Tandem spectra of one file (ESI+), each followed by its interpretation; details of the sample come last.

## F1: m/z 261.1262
strong (>30%): 197.1283 [C10H17N2O2+ (loss of CH4OS)]
medium (5-30%): 136.0757 [C8H10NO+ (loss of C3H11NO2S)] 141.1022 [C7H13N2O+ (loss of C4H8O2S)] 169.1334 [C9H17N2O+ (loss of C2H4O2S)] 261.1243 [precursor]
weak (<5%): 85.0399 101.0711 107.0489 113.1073 152.1074 155.0817
Interpretation: Likely formula C11H20N2O3S ([M+H]+, ion C11H21N2O3S+). Retention 1.3 min.

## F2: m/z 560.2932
strong (>30%): 217.1183 [C9H17N2O4+] 231.0973 [C9H15N2O5+]
medium (5-30%): 86.0965 [C5H12N+] 203.1027 [C8H15N2O4+]
weak (<5%): 98.1313 116.0703 140.0704 168.0654 173.9635 185.0918 199.1073 204.0734 208.2329 330.2018 358.9244 509.2168
Interpretation: The ion is C24H42N5O10+. Class: Polypeptides. Retention 1.8 min.

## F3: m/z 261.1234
strong (>30%): 136.0756 [C8H10NO+ (loss of C6H7NO2)] 261.1231 [precursor]
medium (5-30%): 98.0600 [C5H8NO+ (loss of C9H9NO2)] 107.0491 [C7H7O+ (loss of C7H10N2O2)] 154.0734 155.0815 [C7H11N2O2+ (loss of C7H6O)] 197.1284 233.1279 [C13H17N2O2+ (loss of CO)]
weak (<5%): 91.0543 113.0708 [C5H9N2O+ (loss of C9H8O2)] 119.0490 [C8H7O+ (loss of C6H10N2O2)] 147.0440 [C9H7O2+ (loss of C5H10N2O)] 188.1069 [C12H14NO+ (loss of C2H3NO2)]
Interpretation: Tentative: cyclo(tyrosyl-prolyl) (C14H16N2O3, [M+H]+), OC1=NC(Cc2ccc(O)cc2)C(=O)N2CCCC12, or a close isomer. Retention 1.6 min.

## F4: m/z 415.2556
strong (>30%): 169.1333 [C9H17N2O+] 171.1128 [C8H15N2O2+] 197.1285 [C10H17N2O2+] 199.1074 [C9H15N2O3+] 217.1551 [C10H21N2O3+ (loss of C9H14N2O3)] 298.1752 [C14H24N3O4+ (loss of C5H11NO2)] 314.2073 [C15H28N3O4+ (loss of C4H7NO2)] 415.2539 [precursor]
medium (5-30%): 127.0870 [C6H11N2O+] 153.1026 [C8H13N2O+] 155.0810 [C7H11N2O2+] 280.1647 [C14H22N3O3+ (loss of C5H13NO3)] 397.2469
weak (<5%): 78.0057 359.2796
Interpretation: Likely formula C19H34N4O6 ([M+H]+, ion C19H35N4O6+). Class: Polypeptides. Retention 1.6 min.
Chance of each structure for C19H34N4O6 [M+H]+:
18% CC(C)C(NC(=O)C(NC(=O)C1CCCN1C(=O)C(N)C(C)O)C(C)C)C(=O)O (in silico)
82% none of these

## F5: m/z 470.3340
strong (>30%): 84.0808 [C5H10N+] 183.1490 [C10H19N2O+] 211.1442 [C11H19N2O2+] 342.2384 [C17H32N3O4+ (loss of C6H12N2O)] 452.3221 [C23H42N5O4+ (loss of H2O)] 470.3338 [precursor]
medium (5-30%): 86.0965 [C5H12N+] 129.1021 [C6H13N2O+] 165.1387 [C10H17N2+] 208.1446 [C11H18N3O+] 209.1284 [C11H17N2O2+] 226.1549 [C11H20N3O2+] 245.1859 [C12H25N2O3+] 276.2070 [C16H26N3O+ (loss of C7H18N2O4)] 304.2016 [C19H28O3+•] 321.2279 [C17H29N4O2+ (loss of C6H15NO3)] 339.2384 [C17H31N4O3+ (loss of C6H13NO2)] 453.3088 [C23H41N4O5+ (loss of NH3)]
Interpretation: Likely formula C23H43N5O5 ([M+H]+, ion C23H44N5O5+). Retention 2.0 min.
Chance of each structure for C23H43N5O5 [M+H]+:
5% CC(C)CC(NC(=O)C(CC(C)C)NC(=O)C1CCCN1C(=O)C(N)CCCCN)C(=O)O (in silico)
3% CCC(C)C(NC(=O)C1CCCN1C(=O)C(N)CCCCN)C(=O)NC(CC(C)C)C(=O)O (in silico)
3% CCC(C)C(NC(=O)C(CC(C)C)NC(=O)C1CCCN1C(=O)C(N)CCCCN)C(=O)O (in silico)
89% none of these

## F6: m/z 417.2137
strong (>30%): 120.0807 [C8H10N+] 217.1337 [C13H17N2O+] 223.1073 [C11H15N2O3+ (loss of C10H14N2O2)] 320.1605 [C16H22N3O4+ (loss of C5H7NO)] 417.2127 [precursor]
medium (5-30%): 86.0964 [C5H12N+] 98.0600 [C5H8NO+] 126.0551 [C6H8NO2+] 127.0867 [C6H11N2O+] 155.0819 [C7H11N2O2+] 195.1112 245.1287 [C14H17N2O2+ (loss of C7H12N2O3)] 342.1816 [C19H24N3O3+ (loss of C2H5NO2)]
weak (<5%): 135.9816 167.1172 [C9H15N2O+] 212.0667 [C8H10N3O4+] 346.7457 391.7066
Interpretation: Likely formula C21H28N4O5 ([M+H]+, ion C21H29N4O5+). Class: Polypeptides. Retention 1.9 min.
Chance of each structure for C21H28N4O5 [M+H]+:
16% O=C(O)CNC(=O)C(Cc1ccccc1)NC(=O)C1CCCN1C(=O)C1CCCN1 (in silico)
84% none of these

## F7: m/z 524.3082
strong (>30%): 217.1183 [C9H17N2O4+] 314.1702 [C14H24N3O5+]
medium (5-30%): 126.0548 [C6H8NO2+] 183.1490 [C10H19N2O+] 211.1435 [C11H19N2O2+]
weak (<5%): 98.0598 [C5H8NO+] 158.1613 167.1177 195.1122 217.0977 217.1392 274.8340 524.3077 [precursor]
Interpretation: Likely formula C25H41N5O7 ([M+H]+, ion C25H42N5O7+). Class: Polypeptides. Retention 1.7 min.
Chance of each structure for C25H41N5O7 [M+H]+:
16% CCC(C)C(NC(=O)C1CCCN1)C(=O)N1CCCC1C(=O)N1CCCC1C(=O)NC(C(=O)O)C(C)O (in silico)
8% CC(C)CC(NC(=O)C1CCCN1)C(=O)N1CCCC1C(=O)N1CCCC1C(=O)NC(C(=O)O)C(C)O (in silico)
76% none of these

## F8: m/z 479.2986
strong (>30%): 110.0712 [C5H8N3+] 183.1490 [C10H19N2O+] 211.1440 [C11H19N2O2+] 235.1188 [C11H15N4O2+] 330.1916 [C17H24N5O2+ (loss of C6H15NO3)] 461.2862 [C23H37N6O4+ (loss of H2O)]
medium (5-30%): 83.0604 [C4H7N2+] 86.0965 [C5H12N+] 245.1859 [C12H25N2O3+] 302.1964 342.2386 [C17H32N3O4+ (loss of C6H7N3O)] 348.2038 [C17H26N5O3+ (loss of C6H13NO2)] 479.2973 [precursor]
weak (<5%): 166.0614 217.1075 229.1557 235.1423 312.1785
Interpretation: Likely formula C23H38N6O5 ([M+H]+, ion C23H39N6O5+). Class: Polypeptides. Retention 1.9 min.

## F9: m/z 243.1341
strong (>30%): 84.0444 [C4H6NO+ (loss of C7H13NO3)] 86.0964 [C5H12N+ (loss of C6H7NO4)] 132.1018 [C6H14NO2+ (loss of C5H5NO2)] 197.1282 [C10H17N2O2+ (loss of CH2O2)]
medium (5-30%): 129.0658 [C5H9N2O2+ (loss of C6H10O2)] 141.0659 [C6H9N2O2+ (loss of C5H10O2)] 243.1337 [precursor]
weak (<5%): 113.0708 130.0865 225.1250
Interpretation: Likely formula C11H18N2O4 ([M+H]+, ion C11H19N2O4+). Class: Carboxylic acids and derivatives. Retention 1.9 min.
Chance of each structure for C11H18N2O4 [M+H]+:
7% 3-(5-butan-2-yl-3,6-dioxopiperazin-2-yl)propanoic acid, CCC(C)C1NC(=O)C(CCC(=O)O)NC1=O
6% PyroglutamylIsoleucine, CCC(C)C(NC(=O)C1CCC(=O)N1)C(=O)O
5% Pyroglutamylleucine, CC(C)CC(NC(=O)C1CCC(=O)N1)C(=O)O
82% none of these

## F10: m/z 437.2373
strong (>30%): 195.0738 [C7H12N2NaO3+] 294.1418 [C12H21N3NaO4+ (loss of C7H13NO2)] 393.2108 [C17H30N4NaO5+ (loss of C2H4O)] 437.2372 [precursor]
medium (5-30%): 338.1670 [C14H25N3NaO5+ (loss of C5H9NO)]
weak (<5%): 151.9109 248.1370 [C11H19N3NaO2+ (loss of C8H15NO4)] 393.1620
Interpretation: Likely formula C19H34N4O6 ([M+Na]+, ion C19H34N4NaO6+). Class: Polypeptides. Retention 1.8 min.
Chance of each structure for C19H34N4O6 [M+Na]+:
12% CC(C)C(NC(=O)C(NC(=O)C1CCCN1C(=O)C(N)C(C)O)C(C)C)C(=O)O (in silico)
4% CC(C)C(N)C(=O)N1CCCC1C(=O)NC(C(=O)NC(C(=O)O)C(C)C)C(C)O (in silico)
84% none of these

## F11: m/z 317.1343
strong (>30%): 84.0445 [C4H6NO+] 102.0549 [C4H8NO2+] 130.0498 [C5H8NO3+ (loss of C8H13NO4)] 142.0862 [C7H12NO2+ (loss of C6H9NO5)] 148.0603 [C5H10NO4+ (loss of C8H11NO3)]
weak (<5%): 86.0966 91.9123 114.0913 [C6H12NO+] 299.1234
Interpretation: Likely formula C13H20N2O7 ([M+H]+, ion C13H21N2O7+). Class: Carboxylic acids and derivatives. Retention 1.8 min.
Chance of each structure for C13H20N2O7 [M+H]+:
12% CC(=O)C(=O)NC(C(=O)NC(CCC(=O)O)C(=O)O)C(C)C (in silico)
88% none of these

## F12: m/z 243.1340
strong (>30%): 84.0444 [C4H6NO+ (loss of C7H13NO3)] 86.0965 [C5H12N+ (loss of C6H7NO4)] 129.0657 [C5H9N2O2+ (loss of C6H10O2)] 132.1018 [C6H14NO2+ (loss of C5H5NO2)] 197.1282 [C10H17N2O2+ (loss of CH2O2)]
medium (5-30%): 116.0706 [C5H10NO2+ (loss of C6H9NO2)] 243.1337 [precursor]
weak (<5%): 83.9863 85.0288 168.9524 169.1335 [C9H17N2O+ (loss of C2H2O3)] 202.9130 207.2557 225.1241 [C11H17N2O3+ (loss of H2O)]
Interpretation: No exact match. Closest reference: Pyroglutamylvaline, CC(C)C(NC(=O)C1CCC(=O)N1)C(=O)O ([M+H]+ 229.1183), shifted by +14.0157 (+CH2). 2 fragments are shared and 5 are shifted. That gives C11H18N2O4 ([M+H]+). Most simply one more CH2 (methylated form or homolog), position undetermined. The link is tentative. Retention 1.8 min.

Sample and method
Sample origin: Pseudomonas
Mass spectrometer: Q Exactive
Data set: Fractions Pseudomonas
